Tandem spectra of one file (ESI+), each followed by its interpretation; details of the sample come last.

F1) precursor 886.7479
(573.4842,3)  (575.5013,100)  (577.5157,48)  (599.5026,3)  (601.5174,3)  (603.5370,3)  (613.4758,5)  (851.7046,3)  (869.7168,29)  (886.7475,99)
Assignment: Ion formula probably C55H100NO7+. Elutes at 590 s.
Peak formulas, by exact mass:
575.5013 C37H67O4+
577.5157 C37H69O4+
886.7475 C55H100NO7+ precursor

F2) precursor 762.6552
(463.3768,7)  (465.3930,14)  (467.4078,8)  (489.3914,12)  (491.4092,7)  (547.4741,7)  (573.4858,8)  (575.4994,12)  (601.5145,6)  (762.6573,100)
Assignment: [M+NH4]+ of TG 44:3, C47H84O6 (rule-based lipid annotation). Only the total of carbons and double bonds is known. Elutes at 563 s.
Peak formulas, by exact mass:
463.3768 C29H51O4+
465.3930 C29H53O4+
467.4078 C29H55O4+
489.3914 C31H53O4+
491.4092 C31H55O4+
547.4741 C35H63O4+
573.4858 C37H65O4+ (C10H23NO2 lost)
762.6573 C47H88NO6+ precursor

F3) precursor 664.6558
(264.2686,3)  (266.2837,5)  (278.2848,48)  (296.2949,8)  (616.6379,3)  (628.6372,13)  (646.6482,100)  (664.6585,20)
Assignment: Likely formula C43H85NO3 ([M+H]+, ion C43H86NO3+). Class: Sphingolipids. Estimated probability 0.99. Elutes at 543 s.
Peak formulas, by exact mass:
266.2837 C18H36N+
278.2848 C19H36N+
296.2949 C19H38NO+
628.6372 C43H82NO+ (2 H2O lost)
646.6482 C43H84NO2+ (H2O lost)
664.6585 C43H86NO3+ precursor

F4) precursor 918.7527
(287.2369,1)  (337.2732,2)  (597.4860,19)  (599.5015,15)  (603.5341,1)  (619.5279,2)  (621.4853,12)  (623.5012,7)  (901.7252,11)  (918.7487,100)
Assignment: Level 3: TG 56:9 | C59H96O6 | [M+NH4]+. Elutes at 590 s.
Peak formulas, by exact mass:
287.2369 C20H31O+
337.2732 C21H37O3+
597.4860 C39H65O4+
599.5015 C39H67O4+
603.5341 C39H71O4+
619.5279 C39H71O5+
621.4853 C41H65O4+
623.5012 C41H67O4+
901.7252 C59H97O6+ (NH3 lost)
918.7487 C59H100NO6+ precursor

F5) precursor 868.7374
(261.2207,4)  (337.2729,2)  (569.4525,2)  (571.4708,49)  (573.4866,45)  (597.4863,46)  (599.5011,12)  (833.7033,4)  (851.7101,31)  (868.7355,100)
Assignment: [M+NH4]+ of TG 52:6, C55H94O6 (rule-based lipid annotation). Elutes at 589 s.
Peak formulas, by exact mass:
261.2207 C18H29O+
571.4708 C37H63O4+
573.4866 C37H65O4+
597.4863 C39H65O4+
599.5011 C39H67O4+
833.7033 C55H93O5+ (H2O + NH3 lost)
851.7101 C55H95O6+ (NH3 lost)
868.7355 C55H98NO6+ precursor

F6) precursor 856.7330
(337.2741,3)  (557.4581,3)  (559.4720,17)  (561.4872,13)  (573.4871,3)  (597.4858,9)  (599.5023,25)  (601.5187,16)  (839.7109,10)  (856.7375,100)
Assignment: [M+NH4]+ of TG 51:5, C54H94O6 (rule-based lipid annotation). Only the total of carbons and double bonds is known. Elutes at 599 s.
Peak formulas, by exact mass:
337.2741 C21H37O3+
557.4581 C36H61O4+
559.4720 C36H63O4+
561.4872 C36H65O4+
573.4871 C37H65O4+
597.4858 C39H65O4+
599.5023 C39H67O4+
601.5187 C39H69O4+
839.7109 C54H95O6+ (NH3 lost)
856.7375 C54H98NO6+ precursor

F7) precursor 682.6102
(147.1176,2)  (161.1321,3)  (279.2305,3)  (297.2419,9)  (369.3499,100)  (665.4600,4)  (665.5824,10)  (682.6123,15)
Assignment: [M+NH4]+ of CE 18:2;O, C45H76O3. Estimated probability 0.99. Elutes at 584 s.
Peak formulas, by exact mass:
297.2419 C18H33O3+
369.3499 C27H45+
682.6123 C45H80NO3+ precursor

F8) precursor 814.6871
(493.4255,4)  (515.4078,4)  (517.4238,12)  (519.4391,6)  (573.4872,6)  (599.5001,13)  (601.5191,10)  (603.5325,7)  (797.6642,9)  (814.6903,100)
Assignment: triacylglycerol; TG 48:5; C51H88O6; [M+NH4]+. Elutes at 575 s.
Peak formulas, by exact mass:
493.4255 C31H57O4+
515.4078 C33H55O4+
517.4238 C33H57O4+
519.4391 C33H59O4+
573.4872 C37H65O4+
599.5001 C39H67O4+
601.5191 C39H69O4+
603.5325 C39H71O4+
797.6642 C51H89O6+ (NH3 lost)
814.6903 C51H92NO6+ precursor

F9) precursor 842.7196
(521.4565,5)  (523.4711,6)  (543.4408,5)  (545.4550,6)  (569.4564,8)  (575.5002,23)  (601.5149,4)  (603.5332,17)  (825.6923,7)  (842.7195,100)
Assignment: [M+NH4]+ of TG 50:5, C53H92O6 (rule-based lipid annotation). Sum composition; the individual chains are not resolved. Elutes at 597 s.
Peak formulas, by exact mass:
521.4565 C33H61O4+
523.4711 C33H63O4+
543.4408 C35H59O4+
545.4550 C35H61O4+
569.4564 C37H61O4+
575.5002 C37H67O4+
603.5332 C39H71O4+
825.6923 C53H93O6+ (NH3 lost)
842.7195 C53H96NO6+ precursor

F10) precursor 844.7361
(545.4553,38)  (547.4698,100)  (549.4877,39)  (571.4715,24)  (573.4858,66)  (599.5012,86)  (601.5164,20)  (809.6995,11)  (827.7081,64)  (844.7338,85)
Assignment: Lipid: TG 50:4 (C53H94O6, [M+NH4]+). Elutes at 599 s.
Peak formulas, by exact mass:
545.4553 C35H61O4+
547.4698 C35H63O4+
549.4877 C35H65O4+
571.4715 C37H63O4+
573.4858 C37H65O4+
599.5012 C39H67O4+
601.5164 C39H69O4+
809.6995 C53H93O5+ (H2O + NH3 lost)
827.7081 C53H95O6+ (NH3 lost)
844.7338 C53H98NO6+ precursor

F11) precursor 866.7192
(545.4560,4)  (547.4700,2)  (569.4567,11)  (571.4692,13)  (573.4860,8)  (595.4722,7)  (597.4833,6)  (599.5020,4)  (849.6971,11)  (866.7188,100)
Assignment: Lipid: TG 52:7 (C55H92O6, [M+NH4]+). Only the total of carbons and double bonds is known. Elutes at 582 s.
Peak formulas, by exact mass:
545.4560 C35H61O4+
547.4700 C35H63O4+
569.4567 C37H61O4+
571.4692 C37H63O4+
573.4860 C37H65O4+
595.4722 C39H63O4+
599.5020 C39H67O4+
849.6971 C55H93O6+ (NH3 lost)
866.7188 C55H96NO6+ precursor

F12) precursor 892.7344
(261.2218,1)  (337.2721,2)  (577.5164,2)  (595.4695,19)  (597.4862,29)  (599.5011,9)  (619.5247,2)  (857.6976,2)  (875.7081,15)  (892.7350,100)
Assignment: Level 3: TG 54:8 | C57H94O6 | [M+NH4]+. Elutes at 584 s.
Peak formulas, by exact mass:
261.2218 C18H29O+
337.2721 C21H37O3+
577.5164 C37H69O4+
595.4695 C39H63O4+
597.4862 C39H65O4+
599.5011 C39H67O4+
857.6976 C57H93O5+ (H2O + NH3 lost)
875.7081 C57H95O6+ (NH3 lost)
892.7350 C57H98NO6+ precursor

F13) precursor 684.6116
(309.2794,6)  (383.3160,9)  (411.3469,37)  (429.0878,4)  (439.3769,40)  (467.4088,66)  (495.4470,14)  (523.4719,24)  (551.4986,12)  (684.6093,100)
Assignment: Level 3: TG 38:0 | C41H78O6 | [M+NH4]+. Elutes at 551 s.
Peak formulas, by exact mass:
309.2794 C20H37O2+
383.3160 C23H43O4+
411.3469 C25H47O4+
439.3769 C27H51O4+
467.4088 C29H55O4+
523.4719 C33H63O4+ (C8H19NO2 lost)
684.6093 C41H82NO6+ precursor

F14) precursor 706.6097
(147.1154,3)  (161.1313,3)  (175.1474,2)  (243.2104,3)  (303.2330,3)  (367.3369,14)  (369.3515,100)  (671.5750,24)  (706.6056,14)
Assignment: [M+NH4]+ of CE 20:4;O, C47H76O3. Estimated probability 0.99. Elutes at 558 s.
Peak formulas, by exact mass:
367.3369 C27H43+
369.3515 C27H45+
671.5750 C47H75O2+ (H2O + NH3 lost)

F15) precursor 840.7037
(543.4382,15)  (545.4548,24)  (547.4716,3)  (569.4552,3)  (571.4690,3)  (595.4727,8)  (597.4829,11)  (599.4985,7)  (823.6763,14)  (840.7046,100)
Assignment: triacylglycerol; TG 50:6; C53H90O6; [M+NH4]+. Elutes at 575 s.
Peak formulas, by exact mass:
543.4382 C35H59O4+
545.4548 C35H61O4+
547.4716 C35H63O4+
569.4552 C37H61O4+
571.4690 C37H63O4+
595.4727 C39H63O4+
840.7046 C53H94NO6+ precursor

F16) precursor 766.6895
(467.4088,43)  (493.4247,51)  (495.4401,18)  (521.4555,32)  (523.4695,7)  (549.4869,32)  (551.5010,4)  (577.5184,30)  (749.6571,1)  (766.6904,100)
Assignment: [M+NH4]+ of TG 44:1, C47H88O6 (rule-based lipid annotation). Elutes at 591 s.
Peak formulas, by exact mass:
467.4088 C29H55O4+
493.4247 C31H57O4+
495.4401 C31H59O4+
521.4555 C33H61O4+
523.4695 C33H63O4+
549.4869 C35H65O4+
551.5010 C35H67O4+
577.5184 C37H69O4+ (C10H23NO2 lost)
766.6904 C47H92NO6+ precursor

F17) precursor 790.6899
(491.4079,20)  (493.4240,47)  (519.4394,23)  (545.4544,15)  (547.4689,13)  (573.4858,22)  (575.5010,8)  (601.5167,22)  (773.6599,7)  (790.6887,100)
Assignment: Lipid: TG 46:3 (C49H88O6, [M+NH4]+). Elutes at 579 s.
Peak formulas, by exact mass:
491.4079 C31H55O4+
493.4240 C31H57O4+
519.4394 C33H59O4+
545.4544 C35H61O4+
573.4858 C37H65O4+
575.5010 C37H67O4+
601.5167 C39H69O4+ (C10H23NO2 lost)
790.6887 C49H92NO6+ precursor

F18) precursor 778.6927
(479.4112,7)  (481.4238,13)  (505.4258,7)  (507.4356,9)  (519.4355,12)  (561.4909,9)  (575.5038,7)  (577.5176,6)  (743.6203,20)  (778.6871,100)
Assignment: triacylglycerol; TG 45:2; C48H88O6; [M+NH4]+. Elutes at 586 s.
Peak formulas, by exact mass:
479.4112 C30H55O4+
481.4238 C30H57O4+
505.4258 C32H57O4+
561.4909 C36H65O4+
575.5038 C37H67O4+
577.5176 C37H69O4+
778.6871 C48H92NO6+ precursor

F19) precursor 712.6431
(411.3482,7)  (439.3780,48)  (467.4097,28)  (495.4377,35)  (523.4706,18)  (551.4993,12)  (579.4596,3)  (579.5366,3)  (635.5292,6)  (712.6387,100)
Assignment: Lipid: TG 40:0 (C43H82O6, [M+NH4]+). Only the total of carbons and double bonds is known. Elutes at 571 s.
Peak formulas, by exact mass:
411.3482 C25H47O4+
439.3780 C27H51O4+
467.4097 C29H55O4+
523.4706 C33H63O4+ (C10H23NO2 lost)
579.5366 C37H71O4+ (C6H15NO2 lost)
712.6387 C43H86NO6+ precursor

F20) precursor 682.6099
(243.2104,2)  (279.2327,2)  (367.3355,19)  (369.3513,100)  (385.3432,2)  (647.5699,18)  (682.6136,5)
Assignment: [M+NH4]+ of CE 18:2;O, C45H76O3. Estimated probability 0.96. Elutes at 561 s.
Peak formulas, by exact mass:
367.3355 C27H43+
369.3513 C27H45+
682.6136 C45H80NO3+ precursor

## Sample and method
Organism: Homo sapiens
Study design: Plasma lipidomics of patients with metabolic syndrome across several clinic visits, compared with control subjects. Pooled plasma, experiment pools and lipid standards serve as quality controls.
Run details: material: plasma; time: visit 1; clinical group: metabolic syndrome
Study: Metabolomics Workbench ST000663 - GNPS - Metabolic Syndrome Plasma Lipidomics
